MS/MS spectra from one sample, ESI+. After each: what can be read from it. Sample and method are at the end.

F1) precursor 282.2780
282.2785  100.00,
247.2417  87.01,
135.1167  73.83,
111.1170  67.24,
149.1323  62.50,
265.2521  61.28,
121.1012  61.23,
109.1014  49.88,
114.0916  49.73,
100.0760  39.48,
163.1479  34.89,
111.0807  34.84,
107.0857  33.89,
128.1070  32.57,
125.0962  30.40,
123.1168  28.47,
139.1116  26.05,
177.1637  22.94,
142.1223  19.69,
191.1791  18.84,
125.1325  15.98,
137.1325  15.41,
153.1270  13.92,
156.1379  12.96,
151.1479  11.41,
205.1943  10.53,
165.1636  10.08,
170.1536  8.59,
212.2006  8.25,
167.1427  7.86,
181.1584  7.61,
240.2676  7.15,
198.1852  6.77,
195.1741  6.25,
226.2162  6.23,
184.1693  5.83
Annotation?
Tentative: FA 18:1 amide (C18H35NO, [M+H]+). It comes off at 6.5 min.
Fragment ions: 100.0760 = C5H10NO+ | 107.0857 = C8H11+ | 109.1014 = C8H13+ | 111.0807 = C7H11O+ | 111.1170 = C8H15+ | 114.0916 = C6H12NO+ | 123.1168 = C9H15+ | 125.0962 = C8H13O+ | 125.1325 = C9H17+ | 128.1070 = C7H14NO+ | 135.1167 = C10H15+ | 137.1325 = C10H17+ | 139.1116 = C9H15O+ | 142.1223 = C8H16NO+ | 149.1323 = C11H17+ | 151.1479 = C11H19+ | 153.1270 = C10H17O+ | 156.1379 = C9H18NO+ | 165.1636 = C12H21+ | 167.1427 = C11H19O+ | 170.1536 = C10H20NO+ | 181.1584 = C12H21O+ | 184.1693 = C11H22NO+ (loss of C7H14) | 195.1741 = C13H23O+ (loss of C5H13N) | 198.1852 = C12H24NO+ (loss of C6H12) | 212.2006 = C13H26NO+ (loss of C5H10) | 226.2162 = C14H28NO+ (loss of C4H8) | 247.2417 = C18H31+ (loss of H2O + NH3) | 265.2521 = C18H33O+ (loss of NH3) | 282.2785 = C18H36NO+ (precursor)

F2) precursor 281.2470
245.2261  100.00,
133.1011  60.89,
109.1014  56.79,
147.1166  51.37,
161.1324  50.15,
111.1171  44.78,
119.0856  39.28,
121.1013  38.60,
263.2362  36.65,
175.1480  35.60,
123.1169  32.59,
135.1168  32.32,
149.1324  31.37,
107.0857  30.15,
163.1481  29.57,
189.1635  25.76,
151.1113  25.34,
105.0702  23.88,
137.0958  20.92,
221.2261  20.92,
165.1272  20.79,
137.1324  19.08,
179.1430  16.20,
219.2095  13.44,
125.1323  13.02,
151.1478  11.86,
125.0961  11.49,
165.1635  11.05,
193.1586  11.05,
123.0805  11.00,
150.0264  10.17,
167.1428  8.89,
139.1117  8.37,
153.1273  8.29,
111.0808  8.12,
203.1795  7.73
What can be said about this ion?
Tentative: FA 18:2 (C18H32O2, [M+H]+). It comes off at 5.6 min.
Fragment ions: 105.0702 = C8H9+ | 107.0857 = C8H11+ | 109.1014 = C8H13+ | 111.0808 = C7H11O+ | 111.1171 = C8H15+ | 119.0856 = C9H11+ | 123.1169 = C9H15+ | 125.0961 = C8H13O+ | 125.1323 = C9H17+ | 133.1011 = C10H13+ | 135.1168 = C10H15+ | 137.0958 = C9H13O+ | 137.1324 = C10H17+ | 139.1117 = C9H15O+ | 147.1166 = C11H15+ | 149.1324 = C11H17+ | 151.1113 = C10H15O+ | 151.1478 = C11H19+ | 153.1273 = C10H17O+ | 163.1481 = C12H19+ | 165.1272 = C11H17O+ | 165.1635 = C12H21+ | 167.1428 = C11H19O+ | 179.1430 = C12H19O+ | 193.1586 = C13H21O+ (loss of C5H12O) | 219.2095 = C16H27+ (loss of C2H6O2) | 221.2261 = C16H29+ (loss of C2H4O2) | 245.2261 = C18H29+ (loss of 2 H2O) | 263.2362 = C18H31O+ (loss of H2O)

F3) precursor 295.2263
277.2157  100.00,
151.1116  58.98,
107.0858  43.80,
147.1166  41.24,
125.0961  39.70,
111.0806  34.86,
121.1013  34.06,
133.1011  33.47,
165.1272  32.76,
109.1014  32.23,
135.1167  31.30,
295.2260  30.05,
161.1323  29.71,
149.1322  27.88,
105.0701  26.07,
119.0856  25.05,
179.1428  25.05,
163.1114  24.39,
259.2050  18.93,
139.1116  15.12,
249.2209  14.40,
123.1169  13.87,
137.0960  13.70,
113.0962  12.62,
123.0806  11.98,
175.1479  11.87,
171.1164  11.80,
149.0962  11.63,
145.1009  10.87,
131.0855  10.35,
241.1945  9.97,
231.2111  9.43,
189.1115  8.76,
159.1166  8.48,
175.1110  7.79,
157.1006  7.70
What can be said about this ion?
[M+H]+ of C18H30O3. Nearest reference: FA 18:3;O; the fit is partial. It comes off at 3.8 min.
Fragment ions: 105.0701 = C8H9+ | 107.0858 = C8H11+ | 109.1014 = C8H13+ | 111.0806 = C7H11O+ | 119.0856 = C9H11+ | 123.1169 = C9H15+ | 131.0855 = C10H11+ | 133.1011 = C10H13+ | 135.1167 = C10H15+ | 137.0960 = C9H13O+ | 139.1116 = C9H15O+ | 145.1009 = C11H13+ | 147.1166 = C11H15+ | 149.1322 = C11H17+ | 151.1116 = C10H15O+ | 159.1166 = C12H15+ | 161.1323 = C12H17+ | 163.1114 = C11H15O+ | 165.1272 = C11H17O+ | 175.1479 = C13H19+ | 179.1428 = C12H19O+ | 231.2111 = C17H27+ (loss of CH2O2 + H2O) | 241.1945 = C18H25+ (loss of 3 H2O) | 249.2209 = C17H29O+ (loss of CH2O2) | 259.2050 = C18H27O+ (loss of 2 H2O) | 277.2157 = C18H29O2+ (loss of H2O) | 295.2260 = C18H31O3+ (precursor)

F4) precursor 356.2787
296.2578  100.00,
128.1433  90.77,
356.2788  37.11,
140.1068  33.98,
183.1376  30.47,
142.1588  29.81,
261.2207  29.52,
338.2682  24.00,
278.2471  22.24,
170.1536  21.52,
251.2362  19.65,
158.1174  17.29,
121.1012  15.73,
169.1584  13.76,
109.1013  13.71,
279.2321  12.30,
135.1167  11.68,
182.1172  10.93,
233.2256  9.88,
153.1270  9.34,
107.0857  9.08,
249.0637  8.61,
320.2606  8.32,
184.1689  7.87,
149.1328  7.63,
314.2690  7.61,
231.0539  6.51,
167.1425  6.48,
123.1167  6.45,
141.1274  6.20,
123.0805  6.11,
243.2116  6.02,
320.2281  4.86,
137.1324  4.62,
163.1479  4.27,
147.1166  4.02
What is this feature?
Tentative: 8-hydroxy-8-(3-octyloxiran-2-yl)octanoic acid (C18H34O4, [M+CH3CN+H]+), CCCCCCCCC1OC1C(O)CCCCCCC(=O)O, or a close isomer. Lipid shorthand: FA 18:1;O2. It comes off at 5.1 min.
Fragment ions: 107.0857 = C8H11+ | 109.1013 = C8H13+ | 123.0805 = C8H11O+ | 123.1167 = C9H15+ | 135.1167 = C10H15+ | 137.1324 = C10H17+ | 140.1068 = C8H14NO+ | 141.1274 = C9H17O+ | 142.1588 = C9H20N+ | 149.1328 = C11H17+ | 158.1174 = C8H16NO2+ | 167.1425 = C11H19O+ | 169.1584 = C11H21O+ | 182.1172 = C10H16NO2+ | 183.1376 = C11H19O2+ | 184.1689 = C11H22NO+ | 233.2256 = C17H29+ | 243.2116 = C18H27+ | 251.2362 = C17H31O+ | 261.2207 = C18H29O+ (loss of C2H9NO3) | 278.2471 = C18H32NO+ (loss of C2H6O3) | 279.2321 = C18H31O2+ (loss of C2H7NO2) | 296.2578 = C18H34NO2+ (loss of C2H4O2) | 314.2690 = C18H36NO3+ (loss of C2H2O) | 338.2682 = C20H36NO3+ (loss of H2O) | 356.2788 = C20H38NO4+ (precursor)

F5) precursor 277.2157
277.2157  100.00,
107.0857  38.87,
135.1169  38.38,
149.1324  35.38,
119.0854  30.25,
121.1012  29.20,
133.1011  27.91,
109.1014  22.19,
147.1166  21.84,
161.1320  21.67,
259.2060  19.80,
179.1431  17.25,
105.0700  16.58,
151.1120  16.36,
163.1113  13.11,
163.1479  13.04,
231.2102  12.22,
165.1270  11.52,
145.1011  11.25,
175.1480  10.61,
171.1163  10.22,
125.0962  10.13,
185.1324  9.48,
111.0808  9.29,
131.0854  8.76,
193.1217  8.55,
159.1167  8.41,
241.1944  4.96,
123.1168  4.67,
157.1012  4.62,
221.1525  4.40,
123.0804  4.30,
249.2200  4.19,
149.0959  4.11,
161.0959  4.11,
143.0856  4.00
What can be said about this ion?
[M+H]+ of C18H28O2. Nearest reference: FA 18:4; the fit is partial. The chain is known only by its carbons and double bonds. It comes off at 4.8 min.
Fragment ions: 105.0700 = C8H9+ | 107.0857 = C8H11+ | 109.1014 = C8H13+ | 111.0808 = C7H11O+ | 119.0854 = C9H11+ | 123.1168 = C9H15+ | 125.0962 = C8H13O+ | 133.1011 = C10H13+ | 135.1169 = C10H15+ | 145.1011 = C11H13+ | 147.1166 = C11H15+ | 149.1324 = C11H17+ | 151.1120 = C10H15O+ | 159.1167 = C12H15+ | 161.1320 = C12H17+ | 163.1113 = C11H15O+ | 163.1479 = C12H19+ | 175.1480 = C13H19+ | 179.1431 = C12H19O+ (loss of C6H10O) | 193.1217 = C12H17O2+ (loss of C6H12) | 221.1525 = C14H21O2+ (loss of C4H8) | 231.2102 = C17H27+ (loss of CH2O2) | 241.1944 = C18H25+ (loss of 2 H2O) | 259.2060 = C18H27O+ (loss of H2O) | 277.2157 = C18H29O2+ (precursor)

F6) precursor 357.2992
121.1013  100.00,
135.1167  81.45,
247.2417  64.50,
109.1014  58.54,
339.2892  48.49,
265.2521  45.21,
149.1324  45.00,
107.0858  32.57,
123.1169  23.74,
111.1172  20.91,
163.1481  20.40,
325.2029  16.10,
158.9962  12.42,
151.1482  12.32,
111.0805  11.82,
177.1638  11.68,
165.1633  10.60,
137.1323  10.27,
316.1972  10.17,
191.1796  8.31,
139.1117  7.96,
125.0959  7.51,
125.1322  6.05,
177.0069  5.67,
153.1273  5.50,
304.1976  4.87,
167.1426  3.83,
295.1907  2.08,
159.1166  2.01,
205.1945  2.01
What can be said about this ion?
[M+H]+ of C21H40O4. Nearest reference: MG 18:1; the fit is partial. Double-bond position and branching are not determined. It comes off at 6.6 min.
Fragment ions: 107.0858 = C8H11+ | 109.1014 = C8H13+ | 111.0805 = C7H11O+ | 111.1172 = C8H15+ | 123.1169 = C9H15+ | 125.0959 = C8H13O+ | 125.1322 = C9H17+ | 135.1167 = C10H15+ | 137.1323 = C10H17+ | 139.1117 = C9H15O+ | 149.1324 = C11H17+ | 151.1482 = C11H19+ | 153.1273 = C10H17O+ | 163.1481 = C12H19+ | 165.1633 = C12H21+ | 167.1426 = C11H19O+ | 177.1638 = C13H21+ | 191.1796 = C14H23+ | 247.2417 = C18H31+ | 265.2521 = C18H33O+ (loss of C3H8O3) | 339.2892 = C21H39O3+ (loss of H2O)

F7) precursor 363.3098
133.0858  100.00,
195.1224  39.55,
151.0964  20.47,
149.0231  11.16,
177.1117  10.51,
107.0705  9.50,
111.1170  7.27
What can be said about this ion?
Level 2: 3,6,9,12-Tetraoxatetracosan-1-ol | C20H42O5 | [M+H]+ | CCCCCCCCCCCCOCCOCCOCCOCCO The spectrum does not place double bonds or branches. It comes off at 5.7 min.
Fragment ions: 151.0964 = C6H15O4+ | 195.1224 = C8H19O5+

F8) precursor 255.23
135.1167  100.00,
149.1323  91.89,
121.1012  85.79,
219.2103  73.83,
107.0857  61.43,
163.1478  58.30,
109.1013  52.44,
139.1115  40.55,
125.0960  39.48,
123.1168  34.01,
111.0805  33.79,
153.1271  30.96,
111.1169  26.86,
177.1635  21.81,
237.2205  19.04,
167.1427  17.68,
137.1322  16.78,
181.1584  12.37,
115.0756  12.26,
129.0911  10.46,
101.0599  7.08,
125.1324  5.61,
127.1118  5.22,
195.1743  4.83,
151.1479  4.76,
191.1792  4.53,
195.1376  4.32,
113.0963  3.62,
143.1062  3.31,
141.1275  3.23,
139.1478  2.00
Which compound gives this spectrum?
Level 3: C16H30O2 | [M+H]+ | FA 16:1 or isomer. Double-bond position and branching are not determined. It comes off at 5.3 min.
Fragment ions: 107.0857 = C8H11+ | 109.1013 = C8H13+ | 111.0805 = C7H11O+ | 111.1169 = C8H15+ | 113.0963 = C7H13O+ | 115.0756 = C6H11O2+ | 123.1168 = C9H15+ | 125.0960 = C8H13O+ | 125.1324 = C9H17+ | 127.1118 = C8H15O+ | 129.0911 = C7H13O2+ | 135.1167 = C10H15+ | 137.1322 = C10H17+ | 139.1115 = C9H15O+ | 141.1275 = C9H17O+ | 143.1062 = C8H15O2+ | 151.1479 = C11H19+ | 153.1271 = C10H17O+ | 167.1427 = C11H19O+ (loss of C5H12O) | 177.1635 = C13H21+ (loss of C3H10O2) | 181.1584 = C12H21O+ (loss of C4H10O)

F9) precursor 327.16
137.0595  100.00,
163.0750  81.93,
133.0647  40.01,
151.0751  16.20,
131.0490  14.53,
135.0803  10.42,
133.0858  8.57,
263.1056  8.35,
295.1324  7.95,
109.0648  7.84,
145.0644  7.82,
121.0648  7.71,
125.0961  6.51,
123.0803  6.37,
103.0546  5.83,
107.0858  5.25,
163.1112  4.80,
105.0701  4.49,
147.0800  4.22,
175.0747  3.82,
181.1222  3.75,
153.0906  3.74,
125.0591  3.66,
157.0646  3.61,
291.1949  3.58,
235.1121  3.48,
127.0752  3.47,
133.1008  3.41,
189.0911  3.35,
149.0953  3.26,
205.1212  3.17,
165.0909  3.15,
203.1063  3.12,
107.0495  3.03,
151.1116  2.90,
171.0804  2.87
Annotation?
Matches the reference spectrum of Secoisolariciresinol. Formula C20H26O6, ion [M+H-2H2O]+, structure COc1cc(CC(CO)C(CO)Cc2ccc(O)c(OC)c2)ccc1O. It comes off at 2.7 min.
Fragment ions: 103.0546 = C8H7+ | 105.0701 = C8H9+ | 107.0495 = C7H7O+ hydroxybenzyl | 109.0648 = C7H9O+ | 121.0648 = C8H9O+ | 123.0803 = C8H11O+ | 131.0490 = C9H7O+ | 133.0647 = C9H9O+ | 135.0803 = C9H11O+ | 137.0595 = C8H9O2+ | 145.0644 = C10H9O+ | 147.0800 = C10H11O+ | 151.0751 = C9H11O2+ | 157.0646 = C11H9O+ | 163.0750 = C10H11O2+ | 171.0804 = C12H11O+ | 175.0747 = C11H11O2+ | 189.0911 = C12H13O2+ | 203.1063 = C13H15O2+ | 235.1121 = C17H15O+ (loss of C3H8O3) | 263.1056 = C18H15O2+ (loss of C2H8O2) | 295.1324 = C19H19O3+ (loss of CH4O)

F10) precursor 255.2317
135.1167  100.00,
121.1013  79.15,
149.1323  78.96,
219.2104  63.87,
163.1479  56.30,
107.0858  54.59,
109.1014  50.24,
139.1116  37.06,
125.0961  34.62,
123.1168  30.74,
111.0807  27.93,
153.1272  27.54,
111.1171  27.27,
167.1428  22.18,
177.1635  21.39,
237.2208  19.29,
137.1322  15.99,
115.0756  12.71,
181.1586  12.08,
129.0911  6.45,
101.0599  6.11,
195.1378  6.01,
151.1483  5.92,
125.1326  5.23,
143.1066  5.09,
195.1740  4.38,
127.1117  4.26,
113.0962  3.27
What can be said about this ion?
Level 3: C16H30O2 | [M+H]+ | FA 16:1 or isomer. Double-bond position and branching are not determined. It comes off at 6.7 min.
Fragment ions: 107.0858 = C8H11+ | 109.1014 = C8H13+ | 111.0807 = C7H11O+ | 111.1171 = C8H15+ | 113.0962 = C7H13O+ | 115.0756 = C6H11O2+ | 123.1168 = C9H15+ | 125.0961 = C8H13O+ | 125.1326 = C9H17+ | 127.1117 = C8H15O+ | 129.0911 = C7H13O2+ | 135.1167 = C10H15+ | 137.1322 = C10H17+ | 139.1116 = C9H15O+ | 143.1066 = C8H15O2+ | 151.1483 = C11H19+ | 153.1272 = C10H17O+ | 167.1428 = C11H19O+ (loss of C5H12O) | 177.1635 = C13H21+ (loss of C3H10O2) | 181.1586 = C12H21O+ (loss of C4H10O)

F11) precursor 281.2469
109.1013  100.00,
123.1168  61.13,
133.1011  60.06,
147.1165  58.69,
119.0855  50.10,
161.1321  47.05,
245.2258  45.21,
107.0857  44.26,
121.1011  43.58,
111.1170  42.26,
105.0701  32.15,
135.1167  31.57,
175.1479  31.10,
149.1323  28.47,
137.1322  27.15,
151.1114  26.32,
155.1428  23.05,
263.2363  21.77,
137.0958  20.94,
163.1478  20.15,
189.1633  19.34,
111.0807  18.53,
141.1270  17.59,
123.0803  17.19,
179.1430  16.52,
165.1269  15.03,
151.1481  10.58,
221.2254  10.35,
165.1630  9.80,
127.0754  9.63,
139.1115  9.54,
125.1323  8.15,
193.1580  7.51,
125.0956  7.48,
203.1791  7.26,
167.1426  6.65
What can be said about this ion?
Level 3: C18H32O2 | [M+H]+ | FA 18:2 or isomer. Double-bond position and branching are not determined. It comes off at 5.0 min.
Fragment ions: 105.0701 = C8H9+ | 107.0857 = C8H11+ | 109.1013 = C8H13+ | 111.0807 = C7H11O+ | 111.1170 = C8H15+ | 119.0855 = C9H11+ | 123.1168 = C9H15+ | 125.0956 = C8H13O+ | 125.1323 = C9H17+ | 133.1011 = C10H13+ | 135.1167 = C10H15+ | 137.0958 = C9H13O+ | 137.1322 = C10H17+ | 139.1115 = C9H15O+ | 147.1165 = C11H15+ | 149.1323 = C11H17+ | 151.1114 = C10H15O+ | 151.1481 = C11H19+ | 163.1478 = C12H19+ | 165.1269 = C11H17O+ | 165.1630 = C12H21+ | 167.1426 = C11H19O+ | 179.1430 = C12H19O+ | 193.1580 = C13H21O+ (loss of C5H12O) | 221.2254 = C16H29+ (loss of C2H4O2) | 245.2258 = C18H29+ (loss of 2 H2O) | 263.2363 = C18H31O+ (loss of H2O)

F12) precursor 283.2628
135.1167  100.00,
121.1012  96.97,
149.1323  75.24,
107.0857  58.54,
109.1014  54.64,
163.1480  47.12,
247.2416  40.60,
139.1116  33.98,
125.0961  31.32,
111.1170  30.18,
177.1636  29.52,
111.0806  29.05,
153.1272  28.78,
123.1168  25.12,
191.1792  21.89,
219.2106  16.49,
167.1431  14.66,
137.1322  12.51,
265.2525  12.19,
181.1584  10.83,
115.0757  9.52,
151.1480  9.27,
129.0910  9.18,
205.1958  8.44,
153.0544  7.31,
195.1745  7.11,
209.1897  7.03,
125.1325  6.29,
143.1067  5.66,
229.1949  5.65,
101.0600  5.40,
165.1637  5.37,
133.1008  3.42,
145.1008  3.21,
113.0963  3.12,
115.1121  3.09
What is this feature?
Tentative: FA 18:1 (C18H34O2, [M+H]+). It comes off at 5.7 min.
Fragment ions: 107.0857 = C8H11+ | 109.1014 = C8H13+ | 111.0806 = C7H11O+ | 111.1170 = C8H15+ | 115.0757 = C6H11O2+ | 115.1121 = C7H15O+ | 123.1168 = C9H15+ | 125.0961 = C8H13O+ | 125.1325 = C9H17+ | 129.0910 = C7H13O2+ | 135.1167 = C10H15+ | 137.1322 = C10H17+ | 139.1116 = C9H15O+ | 143.1067 = C8H15O2+ | 149.1323 = C11H17+ | 151.1480 = C11H19+ | 153.1272 = C10H17O+ | 165.1637 = C12H21+ | 167.1431 = C11H19O+ | 181.1584 = C12H21O+ | 195.1745 = C13H23O+ (loss of C5H12O) | 205.1958 = C15H25+ (loss of C3H10O2) | 209.1897 = C14H25O+ (loss of C4H10O) | 247.2416 = C18H31+ (loss of 2 H2O) | 265.2525 = C18H33O+ (loss of H2O)

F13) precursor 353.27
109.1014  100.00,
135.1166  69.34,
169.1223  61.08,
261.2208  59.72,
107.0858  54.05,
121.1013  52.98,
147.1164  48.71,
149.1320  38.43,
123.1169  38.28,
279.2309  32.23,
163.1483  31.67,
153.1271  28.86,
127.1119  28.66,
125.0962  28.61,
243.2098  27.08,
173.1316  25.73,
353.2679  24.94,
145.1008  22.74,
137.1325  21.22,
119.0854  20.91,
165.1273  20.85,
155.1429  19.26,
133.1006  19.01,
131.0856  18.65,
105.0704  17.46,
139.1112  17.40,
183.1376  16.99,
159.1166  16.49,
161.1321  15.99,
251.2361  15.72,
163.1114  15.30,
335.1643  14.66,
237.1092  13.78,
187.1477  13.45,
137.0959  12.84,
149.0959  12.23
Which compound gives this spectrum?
Tentative: MG 18:3 (C21H36O4, [M+H]+). The chain is known only by its carbons and double bonds. It comes off at 5.4 min.
Fragment ions: 105.0704 = C8H9+ | 107.0858 = C8H11+ | 109.1014 = C8H13+ | 119.0854 = C9H11+ | 123.1169 = C9H15+ | 127.1119 = C8H15O+ | 131.0856 = C10H11+ | 133.1006 = C10H13+ | 135.1166 = C10H15+ | 137.1325 = C10H17+ | 145.1008 = C11H13+ | 147.1164 = C11H15+ | 149.1320 = C11H17+ | 153.1271 = C10H17O+ | 159.1166 = C12H15+ | 161.1321 = C12H17+ | 163.1483 = C12H19+ | 165.1273 = C11H17O+ | 173.1316 = C13H17+ | 187.1477 = C14H19+ | 243.2098 = C18H27+ | 261.2208 = C18H29O+ (loss of C3H8O3) | 279.2309 = C18H31O2+ (loss of C3H6O2) | 353.2679 = C21H37O4+ (precursor)

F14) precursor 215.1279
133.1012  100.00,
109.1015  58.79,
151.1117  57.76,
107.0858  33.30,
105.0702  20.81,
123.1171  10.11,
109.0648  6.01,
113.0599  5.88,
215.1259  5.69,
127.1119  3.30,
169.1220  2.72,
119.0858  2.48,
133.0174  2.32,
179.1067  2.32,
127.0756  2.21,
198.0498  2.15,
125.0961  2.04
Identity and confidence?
Formula C11H18O4, ion [M+H]+. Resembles 2-Undecenedioic acid (O=C(O)C=CCCCCCCCC(=O)O) but not peak for peak; possibly an isomer. Shorthand FA 11:2;O2. It comes off at 3.4 min.
Fragment ions: 105.0702 = C8H9+ | 107.0858 = C8H11+ | 109.0648 = C7H9O+ | 109.1015 = C8H13+ | 113.0599 = C6H9O2+ | 123.1171 = C9H15+ (loss of C2H4O4) | 133.1012 = C10H13+ (loss of CH6O4) | 151.1117 = C10H15O+ (loss of CH2O2 + H2O) | 215.1259 = C11H19O4+ (precursor)

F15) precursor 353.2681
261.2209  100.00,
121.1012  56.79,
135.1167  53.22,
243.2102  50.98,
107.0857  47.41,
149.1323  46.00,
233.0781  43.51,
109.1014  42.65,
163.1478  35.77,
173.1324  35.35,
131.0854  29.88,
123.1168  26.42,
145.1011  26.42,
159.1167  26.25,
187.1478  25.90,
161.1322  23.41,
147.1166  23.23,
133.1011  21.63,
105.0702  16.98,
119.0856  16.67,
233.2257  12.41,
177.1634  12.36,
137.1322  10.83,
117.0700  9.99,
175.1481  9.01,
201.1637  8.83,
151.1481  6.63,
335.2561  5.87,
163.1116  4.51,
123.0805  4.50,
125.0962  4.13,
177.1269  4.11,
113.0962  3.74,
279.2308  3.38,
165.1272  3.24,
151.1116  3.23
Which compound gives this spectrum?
Tentative: MG 18:3 (C21H36O4, [M+H]+). It comes off at 4.9 min.
Fragment ions: 105.0702 = C8H9+ | 107.0857 = C8H11+ | 109.1014 = C8H13+ | 113.0962 = C7H13O+ | 117.0700 = C9H9+ | 119.0856 = C9H11+ | 123.1168 = C9H15+ | 131.0854 = C10H11+ | 133.1011 = C10H13+ | 135.1167 = C10H15+ | 137.1322 = C10H17+ | 145.1011 = C11H13+ | 147.1166 = C11H15+ | 149.1323 = C11H17+ | 151.1116 = C10H15O+ | 151.1481 = C11H19+ | 159.1167 = C12H15+ | 161.1322 = C12H17+ | 163.1478 = C12H19+ | 165.1272 = C11H17O+ | 173.1324 = C13H17+ | 175.1481 = C13H19+ | 177.1269 = C12H17O+ | 177.1634 = C13H21+ | 187.1478 = C14H19+ | 233.2257 = C17H29+ | 243.2102 = C18H27+ | 261.2209 = C18H29O+ (loss of C3H8O3) | 279.2308 = C18H31O2+ (loss of C3H6O2) | 335.2561 = C21H35O3+ (loss of H2O)

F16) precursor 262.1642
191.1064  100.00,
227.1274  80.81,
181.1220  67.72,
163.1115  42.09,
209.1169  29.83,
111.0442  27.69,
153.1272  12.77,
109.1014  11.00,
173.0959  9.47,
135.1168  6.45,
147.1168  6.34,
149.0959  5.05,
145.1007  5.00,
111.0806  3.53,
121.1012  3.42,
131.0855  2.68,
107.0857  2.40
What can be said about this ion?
Level 3: C12H20O5 | [M+NH4]+ | 4-Oxododecanedioic acid or isomer | C(CCCC(=O)O)CCCC(=O)CCC(=O)O. It comes off at 3.0 min.
Fragment ions: 107.0857 = C8H11+ | 109.1014 = C8H13+ | 111.0442 = C6H7O2+ | 111.0806 = C7H11O+ | 135.1168 = C10H15+ | 145.1007 = C11H13+ | 147.1168 = C11H15+ | 149.0959 = C10H13O+ | 153.1272 = C10H17O+ | 163.1115 = C11H15O+ (loss of CH9NO4) | 173.0959 = C12H13O+ (loss of H11NO4) | 181.1220 = C11H17O2+ (loss of CH7NO3) | 191.1064 = C12H15O2+ (loss of H9NO3) | 209.1169 = C12H17O3+ (loss of 2 H2O + NH3) | 227.1274 = C12H19O4+ (loss of H2O + NH3)

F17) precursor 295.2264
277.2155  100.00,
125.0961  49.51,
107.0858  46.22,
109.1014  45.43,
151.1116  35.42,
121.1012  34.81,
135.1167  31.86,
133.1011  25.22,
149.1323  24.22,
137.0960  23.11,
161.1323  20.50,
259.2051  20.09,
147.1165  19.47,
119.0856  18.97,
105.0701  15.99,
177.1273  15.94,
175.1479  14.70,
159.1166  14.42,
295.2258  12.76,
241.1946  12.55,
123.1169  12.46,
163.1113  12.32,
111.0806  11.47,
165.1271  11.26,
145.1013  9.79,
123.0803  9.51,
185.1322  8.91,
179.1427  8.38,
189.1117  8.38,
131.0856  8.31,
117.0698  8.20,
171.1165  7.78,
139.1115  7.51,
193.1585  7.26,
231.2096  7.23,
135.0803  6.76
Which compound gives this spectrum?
C18H30O3, [M+H]+: FA 18:3;O or an isomer (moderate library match). Only the carbons, unsaturation and extra oxygens of the chain are known. It comes off at 4.2 min.
Fragment ions: 105.0701 = C8H9+ | 107.0858 = C8H11+ | 109.1014 = C8H13+ | 111.0806 = C7H11O+ | 119.0856 = C9H11+ | 123.1169 = C9H15+ | 131.0856 = C10H11+ | 133.1011 = C10H13+ | 135.1167 = C10H15+ | 137.0960 = C9H13O+ | 139.1115 = C9H15O+ | 145.1013 = C11H13+ | 147.1165 = C11H15+ | 149.1323 = C11H17+ | 151.1116 = C10H15O+ | 159.1166 = C12H15+ | 161.1323 = C12H17+ | 163.1113 = C11H15O+ | 165.1271 = C11H17O+ | 175.1479 = C13H19+ | 177.1273 = C12H17O+ | 179.1427 = C12H19O+ | 231.2096 = C17H27+ (loss of CH2O2 + H2O) | 241.1946 = C18H25+ (loss of 3 H2O) | 259.2051 = C18H27O+ (loss of 2 H2O) | 277.2155 = C18H29O2+ (loss of H2O) | 295.2258 = C18H31O3+ (precursor)

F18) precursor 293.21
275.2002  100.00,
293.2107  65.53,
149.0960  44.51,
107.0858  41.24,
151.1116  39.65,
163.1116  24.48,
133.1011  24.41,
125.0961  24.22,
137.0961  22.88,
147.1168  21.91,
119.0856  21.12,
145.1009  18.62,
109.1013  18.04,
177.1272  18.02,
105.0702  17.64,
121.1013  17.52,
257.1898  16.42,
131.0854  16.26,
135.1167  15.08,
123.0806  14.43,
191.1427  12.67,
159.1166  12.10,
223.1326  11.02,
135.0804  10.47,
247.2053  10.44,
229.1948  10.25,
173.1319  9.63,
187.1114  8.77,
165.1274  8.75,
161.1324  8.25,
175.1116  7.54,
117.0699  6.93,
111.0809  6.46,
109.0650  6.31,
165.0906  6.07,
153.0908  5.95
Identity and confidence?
[M+H]+ of C18H28O3. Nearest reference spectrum 8-[3-oxo-2-[(E)-pent-2-enyl]cyclopenten-1-yl]octanoic acid, CCC=CCC1=C(CCCCCCCC(=O)O)CCC1=O; the fit is partial, so an isomer is as likely. It comes off at 4.3 min.
Fragment ions: 105.0702 = C8H9+ | 107.0858 = C8H11+ | 109.0650 = C7H9O+ | 109.1013 = C8H13+ | 117.0699 = C9H9+ | 119.0856 = C9H11+ | 123.0806 = C8H11O+ | 131.0854 = C10H11+ | 133.1011 = C10H13+ | 135.0804 = C9H11O+ | 135.1167 = C10H15+ | 145.1009 = C11H13+ | 147.1168 = C11H15+ | 149.0960 = C10H13O+ | 151.1116 = C10H15O+ | 159.1166 = C12H15+ | 161.1324 = C12H17+ | 163.1116 = C11H15O+ | 173.1319 = C13H17+ | 177.1272 = C12H17O+ | 191.1427 = C13H19O+ | 247.2053 = C17H27O+ (loss of CH2O2) | 257.1898 = C18H25O+ (loss of 2 H2O) | 275.2002 = C18H27O2+ (loss of H2O) | 293.2107 = C18H29O3+ (precursor)

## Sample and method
Organisms in the study include: Homo sapiens, Felis catus
MS platform: qExactive
Extract: 70% methanol swab extract
Method: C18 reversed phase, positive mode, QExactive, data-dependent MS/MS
Data set: Fermentation Festival Samples GNPS
